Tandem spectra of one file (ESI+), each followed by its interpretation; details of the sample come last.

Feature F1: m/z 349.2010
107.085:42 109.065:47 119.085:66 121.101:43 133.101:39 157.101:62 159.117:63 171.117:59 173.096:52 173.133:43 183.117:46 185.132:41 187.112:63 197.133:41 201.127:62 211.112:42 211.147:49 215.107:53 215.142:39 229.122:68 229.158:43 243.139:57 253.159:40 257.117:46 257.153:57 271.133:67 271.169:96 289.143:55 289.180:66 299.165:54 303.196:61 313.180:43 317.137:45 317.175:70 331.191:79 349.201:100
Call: Fragment formulas: 331.191 C20H27O4+, 271.169 C18H23O2+. Ion formula C20H29O5+; adduct and structure open. Observed at 5.6 min.

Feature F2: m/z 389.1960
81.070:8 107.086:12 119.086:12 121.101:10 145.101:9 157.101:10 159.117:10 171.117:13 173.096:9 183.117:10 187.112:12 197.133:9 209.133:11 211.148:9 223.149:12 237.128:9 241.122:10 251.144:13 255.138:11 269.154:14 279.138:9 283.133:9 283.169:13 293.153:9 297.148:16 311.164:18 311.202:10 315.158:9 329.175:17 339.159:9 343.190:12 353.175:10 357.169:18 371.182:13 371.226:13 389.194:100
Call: Assigned ions: 357.169 C21H25O5+, 329.175 C20H25O4+, 311.164 C20H23O3+, 297.148 C19H21O3+, 269.154 C18H21O2+, 251.144 C18H19O+. Ion formula C22H29O6+; adduct and structure open. Observed at 5.6 min.

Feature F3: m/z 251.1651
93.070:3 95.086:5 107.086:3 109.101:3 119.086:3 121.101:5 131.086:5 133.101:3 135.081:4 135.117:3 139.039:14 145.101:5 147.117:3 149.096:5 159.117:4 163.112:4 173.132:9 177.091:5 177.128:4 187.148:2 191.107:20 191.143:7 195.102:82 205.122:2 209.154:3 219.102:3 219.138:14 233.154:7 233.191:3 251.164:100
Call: Fragment formulas: 219.138 C14H19O2+, 195.102 C11H15O3+, 191.107 C12H15O2+. C15H23O3+; most likely C15H22O3 as [M+H]+. No structure assigned. Observed at 5.6 min.

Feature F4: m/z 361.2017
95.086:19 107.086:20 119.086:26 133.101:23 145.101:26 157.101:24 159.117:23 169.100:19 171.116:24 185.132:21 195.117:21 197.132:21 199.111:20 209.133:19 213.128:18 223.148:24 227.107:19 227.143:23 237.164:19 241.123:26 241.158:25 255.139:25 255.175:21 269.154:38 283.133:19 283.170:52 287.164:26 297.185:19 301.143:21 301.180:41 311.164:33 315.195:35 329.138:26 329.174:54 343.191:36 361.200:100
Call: Assigned ions: 329.174 C20H25O4+, 301.180 C19H25O3+, 283.170 C19H23O2+, 269.154 C18H21O2+. Ion formula C21H29O5+; adduct and structure open. Observed at 5.7 min.

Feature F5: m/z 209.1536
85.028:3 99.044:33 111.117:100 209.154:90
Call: Fragments: 111.117 C8H15+, 99.044 C5H7O2+. Ion formula C13H21O2+; adduct and structure open. Observed at 5.8 min.

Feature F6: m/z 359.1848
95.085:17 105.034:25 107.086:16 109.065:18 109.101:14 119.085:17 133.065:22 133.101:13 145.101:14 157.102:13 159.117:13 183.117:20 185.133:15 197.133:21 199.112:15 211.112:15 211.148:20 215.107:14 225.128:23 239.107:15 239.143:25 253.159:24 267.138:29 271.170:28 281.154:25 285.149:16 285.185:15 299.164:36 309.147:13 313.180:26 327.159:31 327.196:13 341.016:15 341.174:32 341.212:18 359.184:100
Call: Fragment formulas: 341.174 C21H25O4+, 327.159 C20H23O4+, 299.164 C19H23O3+, 267.138 C18H19O2+. Ion formula C21H27O5+; adduct and structure open. Observed at 5.8 min.

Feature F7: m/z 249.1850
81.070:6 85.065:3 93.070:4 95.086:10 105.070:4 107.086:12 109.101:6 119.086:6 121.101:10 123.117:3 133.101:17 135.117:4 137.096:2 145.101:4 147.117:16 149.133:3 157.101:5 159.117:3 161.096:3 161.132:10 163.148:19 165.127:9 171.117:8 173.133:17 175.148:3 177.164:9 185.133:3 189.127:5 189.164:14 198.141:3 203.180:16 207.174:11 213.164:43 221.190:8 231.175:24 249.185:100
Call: Ion formula C16H25O2+; adduct and structure open. Possibly formed in the source. Observed at 5.8 min.

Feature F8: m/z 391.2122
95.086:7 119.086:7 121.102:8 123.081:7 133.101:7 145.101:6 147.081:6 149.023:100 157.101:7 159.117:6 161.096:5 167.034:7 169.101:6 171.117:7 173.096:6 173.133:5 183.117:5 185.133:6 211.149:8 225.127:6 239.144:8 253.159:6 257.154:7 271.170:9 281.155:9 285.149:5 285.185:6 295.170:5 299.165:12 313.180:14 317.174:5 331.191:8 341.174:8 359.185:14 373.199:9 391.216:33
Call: Main product ions: 359.185 C21H27O5+, 313.180 C20H25O3+, 299.165 C19H23O3+, 149.023 C8H5O3+. Ion formula C22H31O6+; adduct and structure open. Observed at 5.8 min.

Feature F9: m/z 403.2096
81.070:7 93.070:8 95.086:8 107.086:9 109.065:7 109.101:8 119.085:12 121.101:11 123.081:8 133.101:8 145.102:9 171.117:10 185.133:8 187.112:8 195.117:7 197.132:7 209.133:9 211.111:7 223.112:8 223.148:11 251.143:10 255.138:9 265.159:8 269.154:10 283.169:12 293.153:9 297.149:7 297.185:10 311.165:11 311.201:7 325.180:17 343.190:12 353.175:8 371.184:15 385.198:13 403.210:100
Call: Main product ions: 371.184 C22H27O5+, 325.180 C21H25O3+, 283.169 C19H23O2+, 119.085 C9H11+. Ion formula C23H31O6+; adduct and structure open. Observed at 5.8 min.

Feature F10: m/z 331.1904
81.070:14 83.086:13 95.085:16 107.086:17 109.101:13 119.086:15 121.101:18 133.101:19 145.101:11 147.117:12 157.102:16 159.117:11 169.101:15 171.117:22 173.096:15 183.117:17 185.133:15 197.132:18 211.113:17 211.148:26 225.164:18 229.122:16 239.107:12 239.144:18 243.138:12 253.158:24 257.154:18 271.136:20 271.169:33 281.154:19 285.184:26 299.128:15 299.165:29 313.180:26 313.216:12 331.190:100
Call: Assigned ions: 313.180 C20H25O3+, 299.165 C19H23O3+, 271.169 C18H23O2+. Ion formula C20H27O4+; adduct and structure open. Observed at 5.8 min.

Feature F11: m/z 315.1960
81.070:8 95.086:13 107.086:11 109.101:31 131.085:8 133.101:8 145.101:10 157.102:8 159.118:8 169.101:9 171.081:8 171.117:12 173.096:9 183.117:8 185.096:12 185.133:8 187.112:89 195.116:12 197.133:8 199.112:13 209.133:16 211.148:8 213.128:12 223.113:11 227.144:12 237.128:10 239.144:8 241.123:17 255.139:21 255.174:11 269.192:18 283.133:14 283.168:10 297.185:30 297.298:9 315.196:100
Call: Fragments: 297.185 C20H25O2+, 187.112 C13H15O+, 109.101 C8H13+. Ion formula C20H27O3+; adduct and structure open. Observed at 5.9 min.

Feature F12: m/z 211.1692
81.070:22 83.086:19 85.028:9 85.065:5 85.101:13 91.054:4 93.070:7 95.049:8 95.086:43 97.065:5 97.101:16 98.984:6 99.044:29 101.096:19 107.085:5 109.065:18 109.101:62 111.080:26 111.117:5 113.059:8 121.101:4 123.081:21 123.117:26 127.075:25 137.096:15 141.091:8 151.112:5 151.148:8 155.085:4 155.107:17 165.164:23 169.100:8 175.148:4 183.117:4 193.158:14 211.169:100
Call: Main product ions: 123.117 C9H15+, 109.101 C8H13+, 99.044 C5H7O2+, 95.086 C7H11+. C13H23O2+; most likely C13H22O2 as [M+H]+. No structure assigned. Observed at 5.9 min.

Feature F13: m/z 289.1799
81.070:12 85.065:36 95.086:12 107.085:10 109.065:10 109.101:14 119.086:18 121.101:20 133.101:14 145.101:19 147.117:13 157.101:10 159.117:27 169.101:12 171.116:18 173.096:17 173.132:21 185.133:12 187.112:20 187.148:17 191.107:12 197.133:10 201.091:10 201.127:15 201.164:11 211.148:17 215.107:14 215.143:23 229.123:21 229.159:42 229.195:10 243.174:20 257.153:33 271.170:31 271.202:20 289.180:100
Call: Ion formula C18H25O3+; adduct and structure open. Observed at 5.9 min.

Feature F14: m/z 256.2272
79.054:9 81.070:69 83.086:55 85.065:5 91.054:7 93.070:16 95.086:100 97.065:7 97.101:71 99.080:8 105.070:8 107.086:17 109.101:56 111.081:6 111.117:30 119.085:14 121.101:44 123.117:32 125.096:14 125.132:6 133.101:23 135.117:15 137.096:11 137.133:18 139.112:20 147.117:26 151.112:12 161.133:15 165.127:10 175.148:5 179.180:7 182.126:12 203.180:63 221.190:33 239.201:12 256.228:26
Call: Fragments: 97.101 C7H13+, 95.086 C7H11+. Ion formula C15H30NO2+; adduct and structure open. Observed at 5.9 min.

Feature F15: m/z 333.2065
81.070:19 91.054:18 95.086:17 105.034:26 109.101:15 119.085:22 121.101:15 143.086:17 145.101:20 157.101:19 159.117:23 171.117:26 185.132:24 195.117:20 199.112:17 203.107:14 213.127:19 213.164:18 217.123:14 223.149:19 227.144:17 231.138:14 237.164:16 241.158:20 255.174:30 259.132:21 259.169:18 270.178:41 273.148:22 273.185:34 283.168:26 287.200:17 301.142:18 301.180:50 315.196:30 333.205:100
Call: Main product ions: 301.180 C19H25O3+, 273.185 C18H25O2+, 255.174 C18H23O+. Ion formula C20H29O4+; adduct and structure open. Observed at 5.9 min.

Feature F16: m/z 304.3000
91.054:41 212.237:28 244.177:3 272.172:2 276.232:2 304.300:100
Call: Main product ions: 212.237 C14H30N+, 91.054 C7H7+. [M]+ of C21H38N: Benzododecinium, CCCCCCCCCCCC[N+](C)(C)Cc1ccccc1, or an isomer much like it. Likely class: Benzene and substituted derivatives. Observed at 6.0 min.
Chance of each structure for C21H38N [M]+: Benzododecinium, CCCCCCCCCCCC[N+](C)(C)Cc1ccccc1 0.96; other 0.04

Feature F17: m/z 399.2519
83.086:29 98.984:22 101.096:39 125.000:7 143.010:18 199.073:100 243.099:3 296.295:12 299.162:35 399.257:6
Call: Peaks explained: 299.162 C12H28O6P+, 199.073 C6H16O5P+, 143.010 C2H8O5P+, 101.096 C6H13O+, 98.984 H4O4P+, 83.086 C6H11+. [M+H]+, C18H39O7P, CCCCOCCOP(=O)(OCCOCCCC)OCCOCCCC, Tri(butoxyethyl)phosphate [level 2]. Compound class: Organic phosphoric acids and derivatives. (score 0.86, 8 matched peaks). Observed at 6.0 min.

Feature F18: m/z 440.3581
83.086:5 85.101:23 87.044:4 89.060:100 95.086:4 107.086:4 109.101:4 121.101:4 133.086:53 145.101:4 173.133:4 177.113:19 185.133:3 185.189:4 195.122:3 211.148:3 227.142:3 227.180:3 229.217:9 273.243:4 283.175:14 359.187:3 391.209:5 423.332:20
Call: Main product ions: 133.086 C6H13O3+, 89.060 C4H9O2+, 85.101 C6H13+. C22H50NO7+; most likely C22H46O7 as [M+NH4]+. No structure assigned. Likely class: Organooxygen compounds. Observed at 6.0 min.
Chance of each structure for C22H46O7 [M+NH4]+: CCCCCCCCCCOCCOCCOCCOCCOCCOCCO 0.44; CC(C)CCCCCCCOCCOCCOCCOCCOCCOCCO 0.05; other 0.51

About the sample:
Source given for the study: environmental samples
Acquired on: Q Exactive
Extract: solid phase extraction (PPL), methanol
Material: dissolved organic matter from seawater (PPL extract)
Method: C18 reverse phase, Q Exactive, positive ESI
Project: Lab ETNP 2017 and 2018
